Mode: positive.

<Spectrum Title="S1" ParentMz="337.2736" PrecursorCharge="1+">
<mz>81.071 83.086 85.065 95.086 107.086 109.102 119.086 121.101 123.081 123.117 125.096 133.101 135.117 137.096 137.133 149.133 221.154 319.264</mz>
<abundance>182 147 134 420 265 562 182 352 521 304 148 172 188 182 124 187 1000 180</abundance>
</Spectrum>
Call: The ion is C21H37O3+. Confidence 0.98. Eluted at 648 s.
Assigned peaks: m/z 319.264 C21H35O2+ loss of H2O | m/z 221.154 C14H21O2+ loss of C7H16O | m/z 149.133 C11H17+ loss of C10H20O3 | m/z 137.133 C10H17+ | m/z 125.096 C8H13O+ | m/z 123.117 C9H15+ | m/z 119.086 C9H11+ | m/z 109.102 C8H13+ | m/z 107.086 C8H11+ | m/z 95.086 C7H11+ | m/z 85.065 C5H9O+ | m/z 83.086 C6H11+ | m/z 81.071 C6H9+

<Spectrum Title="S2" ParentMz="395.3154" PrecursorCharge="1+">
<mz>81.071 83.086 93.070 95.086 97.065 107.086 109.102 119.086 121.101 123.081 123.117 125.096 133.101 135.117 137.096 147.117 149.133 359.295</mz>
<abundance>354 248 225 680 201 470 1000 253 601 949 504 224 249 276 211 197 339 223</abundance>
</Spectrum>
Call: The ion is C24H43O4+. Confidence 0.98. Eluted at 649 s.
Assigned peaks: m/z 359.295 C24H39O2+ loss of 2 H2O | m/z 149.133 C11H17+ | m/z 147.117 C11H15+ | m/z 125.096 C8H13O+ | m/z 123.117 C9H15+ | m/z 119.086 C9H11+ | m/z 109.102 C8H13+ | m/z 107.086 C8H11+ | m/z 97.065 C6H9O+ | m/z 95.086 C7H11+ | m/z 93.070 C7H9+ | m/z 83.086 C6H11+ | m/z 81.071 C6H9+

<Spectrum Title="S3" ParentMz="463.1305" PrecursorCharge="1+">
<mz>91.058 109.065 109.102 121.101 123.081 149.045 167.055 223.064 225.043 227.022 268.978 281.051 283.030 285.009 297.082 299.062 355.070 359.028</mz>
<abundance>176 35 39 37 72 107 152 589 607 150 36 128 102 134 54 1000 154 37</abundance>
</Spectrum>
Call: Level 2: C23H25F3N2O5S | [M+H-2H2O]+ | CC1CN(c2ccc(OC(F)(F)F)cc2)CC(C)N1S(=O)(=O)c1cccc2c1CC(C(=O)O)C2. Eluted at 651 s.
Assigned peaks: m/z 355.070 C19H10F3N2O2+ loss of C4H12OS | m/z 299.062 C16H13NO3S+• | m/z 297.082 C20H10FN2+ loss of C3H12F2O3S | m/z 283.030 C15H9NO3S+• | m/z 281.051 C16H11NO2S+• | m/z 91.058 C4H11S+

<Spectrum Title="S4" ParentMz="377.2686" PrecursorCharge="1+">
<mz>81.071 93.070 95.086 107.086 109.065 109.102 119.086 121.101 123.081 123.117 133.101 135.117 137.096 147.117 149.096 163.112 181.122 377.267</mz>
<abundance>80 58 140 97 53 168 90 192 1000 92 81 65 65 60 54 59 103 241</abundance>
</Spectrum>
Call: Best ion formula, uncertain: C23H37O4+. Confidence 0.76. Eluted at 651 s.
Assigned peaks: m/z 377.267 C23H37O4+ precursor | m/z 181.122 C11H17O2+ loss of C12H20O2 | m/z 163.112 C11H15O+ | m/z 149.096 C10H13O+ | m/z 147.117 C11H15+ | m/z 123.117 C9H15+ | m/z 119.086 C9H11+ | m/z 109.102 C8H13+ | m/z 109.065 C7H9O+ | m/z 107.086 C8H11+ | m/z 95.086 C7H11+ | m/z 93.070 C7H9+ | m/z 81.071 C6H9+

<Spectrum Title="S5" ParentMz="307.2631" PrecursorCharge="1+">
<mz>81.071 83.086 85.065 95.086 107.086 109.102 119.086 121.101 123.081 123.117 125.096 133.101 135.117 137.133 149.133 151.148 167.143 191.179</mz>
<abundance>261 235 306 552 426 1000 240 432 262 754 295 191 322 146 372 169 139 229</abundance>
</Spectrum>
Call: C20H35O2+; most likely C20H34O2 as [M+H]+. No structure assigned. Confidence 0.83. Eluted at 652 s.
Assigned peaks: m/z 191.179 C14H23+ loss of C6H12O2 | m/z 167.143 C11H19O+ loss of C9H16O | m/z 151.148 C11H19+ loss of C9H16O2 | m/z 149.133 C11H17+ loss of C9H18O2 | m/z 137.133 C10H17+ loss of C10H18O2 | m/z 125.096 C8H13O+ loss of C12H22O | m/z 123.117 C9H15+ loss of C11H20O2 | m/z 119.086 C9H11+ loss of C11H24O2 | m/z 109.102 C8H13+ loss of C12H22O2 | m/z 107.086 C8H11+ | m/z 95.086 C7H11+ | m/z 85.065 C5H9O+ | m/z 83.086 C6H11+ | m/z 81.071 C6H9+

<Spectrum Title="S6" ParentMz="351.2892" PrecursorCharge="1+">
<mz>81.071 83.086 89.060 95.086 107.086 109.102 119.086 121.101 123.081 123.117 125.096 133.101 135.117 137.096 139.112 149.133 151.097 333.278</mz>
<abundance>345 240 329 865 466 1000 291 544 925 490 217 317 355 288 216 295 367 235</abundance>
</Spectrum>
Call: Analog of FA 20:2; mass difference +42.0106, +C2H2O. Ion C22H39O3+, neutral C22H38O3. The scaffold is a hypothesis. Eluted at 652 s.
Assigned peaks: m/z 149.133 C11H17+ | m/z 139.112 C9H15O+ | m/z 125.096 C8H13O+ | m/z 123.117 C9H15+ | m/z 119.086 C9H11+ | m/z 109.102 C8H13+ | m/z 107.086 C8H11+ | m/z 95.086 C7H11+ | m/z 83.086 C6H11+ | m/z 81.071 C6H9+

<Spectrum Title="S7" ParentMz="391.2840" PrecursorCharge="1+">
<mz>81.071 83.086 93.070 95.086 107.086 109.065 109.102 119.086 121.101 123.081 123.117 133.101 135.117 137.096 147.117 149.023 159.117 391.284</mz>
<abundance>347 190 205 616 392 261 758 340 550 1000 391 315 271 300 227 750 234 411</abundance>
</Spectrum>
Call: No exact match. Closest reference: Grindelic acid, CC1=CCC2C(C)(C)CCCC2(C)C12CCC(C)(CC(=O)O)O2 ([M+H]+ 321.2424), shifted by +70.0419 (+C4H6O). Ion C24H39O4+, neutral C24H38O4. The link is tentative. Eluted at 653 s.
Assigned peaks: m/z 391.284 C24H39O4+ precursor | m/z 159.117 C12H15+ | m/z 147.117 C11H15+ | m/z 119.086 C9H11+ | m/z 109.102 C8H13+ | m/z 107.086 C8H11+ | m/z 95.086 C7H11+ | m/z 93.070 C7H9+ | m/z 83.086 C6H11+ | m/z 81.071 C6H9+

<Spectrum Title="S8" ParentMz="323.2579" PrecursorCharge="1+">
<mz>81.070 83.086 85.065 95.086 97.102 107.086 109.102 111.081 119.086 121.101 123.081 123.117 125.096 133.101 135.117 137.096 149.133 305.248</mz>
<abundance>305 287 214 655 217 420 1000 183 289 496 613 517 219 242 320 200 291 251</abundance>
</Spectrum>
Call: The ion is C20H35O3+. Confidence 1.00. Eluted at 653 s.
Assigned peaks: m/z 305.248 C20H33O2+ loss of H2O | m/z 149.133 C11H17+ loss of C9H18O3 | m/z 125.096 C8H13O+ loss of C12H22O2 | m/z 123.117 C9H15+ | m/z 119.086 C9H11+ | m/z 111.081 C7H11O+ | m/z 109.102 C8H13+ | m/z 107.086 C8H11+ | m/z 97.102 C7H13+ | m/z 95.086 C7H11+ | m/z 85.065 C5H9O+ | m/z 83.086 C6H11+ | m/z 81.070 C6H9+

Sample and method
Source given for the study: environmental samples
Acquired on: Q Exactive
Material: seawater dissolved organic matter
Extract: PPL solid-phase extraction
Title: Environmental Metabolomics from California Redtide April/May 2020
